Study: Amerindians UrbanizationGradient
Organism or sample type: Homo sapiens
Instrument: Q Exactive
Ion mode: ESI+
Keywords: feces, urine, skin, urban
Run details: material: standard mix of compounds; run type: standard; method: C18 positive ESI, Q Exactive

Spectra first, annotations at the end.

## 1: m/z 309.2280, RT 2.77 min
strong (>30%): 59.0497 [C3H7O+]
medium (5-30%): 57.0341 [C3H5O+] 117.0912 [C6H13O2+] 245.0698 263.0798
weak (<5%): 175.1333
## 2: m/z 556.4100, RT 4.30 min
strong (>30%): 59.0497 [C3H7O+] 115.0754 [C6H11O2+]
medium (5-30%): 57.0341 [C3H5O+] 97.0648 [C6H9O+] 117.0911 [C6H13O2+] 175.1330 [C9H19O3+]
weak (<5%): 447.3463
## 3: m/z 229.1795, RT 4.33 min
strong (>30%): 67.0546 [C5H7+] 69.0704 [C5H9+] 81.0701 [C6H9+] 83.0494 [C5H7O+] 93.0701 [C7H9+] 95.0855 [C7H11+] 109.1014 [C8H13+] 179.1434 229.1796 [C13H25O3+ precursor]
medium (5-30%): 123.1168 [C9H15+]
## 4: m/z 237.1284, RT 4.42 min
strong (>30%): 91.0544 [C7H7+] 219.1179 [C17H15+ (loss of H2O)]
medium (5-30%): 105.0701 [C8H9+] 172.9777 191.0860 [C15H11+ (loss of C2H6O)] 204.0937 [C16H12+•]
weak (<5%): 131.0860 178.0775 219.1384 237.1292 [C17H17O+ precursor]
## 5: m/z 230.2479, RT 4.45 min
strong (>30%): 230.2483 [C14H32NO+ precursor]
medium (5-30%): 62.0605 [C2H8NO+]
weak (<5%): 57.0704 [C4H9+] 69.0702 [C5H9+] 71.0860 [C5H11+] 91.0548 95.0856 [C7H11+] 109.1016 [C8H13+] 166.0010 212.2370 [C14H30N+ (loss of H2O)]
## 6: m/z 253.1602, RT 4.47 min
strong (>30%): 157.0651 [C11H9O+ (loss of C7H12)] 253.1595 [C18H21O+ precursor]
medium (5-30%): 81.0702 [C6H9+] 95.0857 [C7H11+] 107.0857 [C8H11+] 159.0808 [C11H11O+ (loss of C7H10)] 183.0803 [C13H11O+ (loss of C5H10)] 196.0608 197.0964 [C14H13O+ (loss of C4H8)] 224.0923
## 7: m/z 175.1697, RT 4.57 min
strong (>30%): 69.0703 [C5H9+] 83.0858 [C6H11+ (loss of C4H12O2)]
medium (5-30%): 55.0549 [C4H7+] 57.0706 [C4H9+] 73.0651 [C4H9O+] 84.9599 87.0443 92.9498 125.0024 130.0654
## 8: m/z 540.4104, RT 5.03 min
strong (>30%): 57.0340 [C3H5O+] 157.1224 [C9H17O2+]
medium (5-30%): 59.0496 [C3H7O+] 81.0700 [C6H9+] 87.0442 [C4H7O2+] 99.0805 [C6H11O+] 115.0753 [C6H11O2+] 117.0911 [C6H13O2+] 242.2845 [C16H36N+]
weak (<5%): 215.1635
## 9: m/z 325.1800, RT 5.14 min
strong (>30%): 87.0442 [C4H7O2+] 91.0544 [C7H7+] 105.0336 [C7H5O+] 117.0699 [C9H9+] 131.0857 [C10H11+] 177.0913 [C11H13O2+]
medium (5-30%): 71.0495 [C4H7O+] 145.0650 [C10H9O+] 209.1171 [C12H17O3+] 237.1129
## 10: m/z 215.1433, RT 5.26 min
strong (>30%): 91.0543 [C7H7+] 131.0855 [C10H11+ (loss of C5H8O)] 145.0651 [C10H9O+ (loss of C5H10)] 151.9387 155.0857 [C12H11+ (loss of C3H8O)] 159.0807 [C11H11O+ (loss of C4H8)] 215.1432 [C15H19O+ precursor]
medium (5-30%): 105.0701 [C8H9+] 117.0700 [C9H9+ (loss of C6H10O)] 133.9281
## 11: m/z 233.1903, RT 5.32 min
strong (>30%): 233.1902 [C16H25O+ precursor]
medium (5-30%): 91.0542 [C7H7+] 117.0700 [C9H9+] 217.1598 [C15H21O+ (loss of CH4)]
weak (<5%): 57.0704 [C4H9+] 73.0286 105.0703 [C8H9+] 129.0700 131.0853 [C10H11+] 145.1012 [C11H13+ (loss of C5H12O)]
## 12: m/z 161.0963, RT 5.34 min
strong (>30%): 129.0699 [C10H9+ (loss of CH4O)] 131.0856 [C10H11+ (loss of CH2O)]
medium (5-30%): 91.0543 [C7H7+ (loss of C4H6O)] 128.0618 [C10H8+•] 130.0732 161.0963 [C11H13O+ precursor]
weak (<5%): 105.0697 119.0856
## 13: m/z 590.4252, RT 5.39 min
strong (>30%): 71.0859 [C5H11+] 89.0598 133.0861 291.2314 [C19H31O2+]
medium (5-30%): 57.0704 [C4H9+] 85.1013 [C6H13+] 121.0651 [C8H9O+] 165.0907 [C10H13O2+] 177.1126 247.2061 [C17H27O+]
## 14: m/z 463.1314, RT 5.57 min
strong (>30%): 223.0638 225.0432 299.0614
medium (5-30%): 87.0442 [C4H7O2+] 89.0601 91.0575 [C4H11S+] 167.0561 227.0222 285.0083 [C12H6F3NO2S+•] 355.0703
## 15: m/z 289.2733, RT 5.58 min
strong (>30%): 57.0704 [C4H9+] 71.0859 [C5H11+] 85.1015 [C6H13+] 89.0599 107.0704 [C4H11O3+]
medium (5-30%): 91.0539 109.1012 [C8H13+] 191.1790 [C14H23+ (loss of C3H14O3)] 257.1339 267.0587
## 16: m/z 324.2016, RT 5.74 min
strong (>30%): 87.0442 [C4H7O2+]
medium (5-30%): 59.0497 [C3H7O+]
weak (<5%): 69.0703 [C5H9+] 95.0857

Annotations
1 (309.2280): Composition C15H33O6+; not identified further. Class: Organooxygen compounds. Estimated probability 1.00.
2 (556.4100): C27H58NO10+; most likely C27H54O10 as [M+NH4]+. No structure assigned. Class: Organooxygen compounds.
Candidates for C27H54O10 [M+NH4]+, with the chance of each: CC(O)COC(C)COC(C)COC(C)COC(C)COC(C)COC(C)COC(C)COCC1CO1 (in silico): 0.11; CC(CO)OCC(C)OCC(C)OCC(C)OCC(C)OCC(C)OCC(C)OCC(C)OCC1CO1 (in silico): 0.03; not listed: 0.86
3 (229.1795): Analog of FA 18:2;O; mass difference -68.0626, -C5H8. That gives C13H24O3 ([M+H]+). The formula is firmer than the structure.
4 (237.1284): Composition C17H17O+; not identified further.
5 (230.2479): C14H32NO+; most likely C14H31NO as [M+H]+. No structure assigned. Estimated probability 0.87.
6 (253.1602): Tentative composition C18H21O+. Estimated probability 0.89.
7 (175.1697): C10H23O2+; most likely C10H22O2 as [M+H]+. No structure assigned. Estimated probability 0.99.
8 (540.4104): C27H58NO9+; most likely C27H54O9 as [M+NH4]+. No structure assigned. Class: Organooxygen compounds.
Candidates for C27H54O9 [M+NH4]+, with the chance of each: C=CCOCC(C)OCC(C)OCC(C)OCC(C)OCC(C)OCC(C)OCC(C)OCC(C)O (in silico): 0.19; C=CCOC(C)COC(C)COC(C)COC(C)COC(C)COC(C)COC(C)COC(C)CO (in silico): 0.03; not listed: 0.78
9 (325.1800): Composition C21H25O3+; not identified further.
10 (215.1433): Composition C15H19O+; not identified further. Estimated probability 0.98.
11 (233.1903): Composition C16H25O+; not identified further. Estimated probability 0.99.
12 (161.0963): Composition C11H13O+; not identified further. Estimated probability 0.97.
13 (590.4252): C31H60NO9+; most likely C31H56O9 as [M+NH4]+. No structure assigned. Class: Phenol ethers. Estimated probability 0.98.
Candidates for C31H56O9 [M+NH4]+, with the chance of each: CCCCCCCCCc1ccc(OCCOCCOCCOCCOCCOCCOCCOCCO)cc1: 0.42; CCCCCCC(C)(C)c1ccc(OCCOCCOCCOCCOCCOCCOCCOCCO)cc1: 0.07; CCC(C)CCC(CC)c1ccc(OCCOCCOCCOCCOCCOCCOCCOCCO)cc1: 0.03; not listed: 0.48
14 (463.1314): Composition C23H22F3N2O3S+; not identified further. Estimated probability 0.92.
15 (289.2733): C17H37O3+; most likely C17H36O3 as [M+H]+. No structure assigned. Class: Organooxygen compounds. Estimated probability 0.98.
Candidates for C17H36O3 [M+H]+, with the chance of each: 2-(2-tridecoxyethoxy)ethanol, CCCCCCCCCCCCCOCCOCCO: 0.27; not listed: 0.73
16 (324.2016): C14H30NO7+; most likely C14H26O7 as [M+NH4]+. No structure assigned.
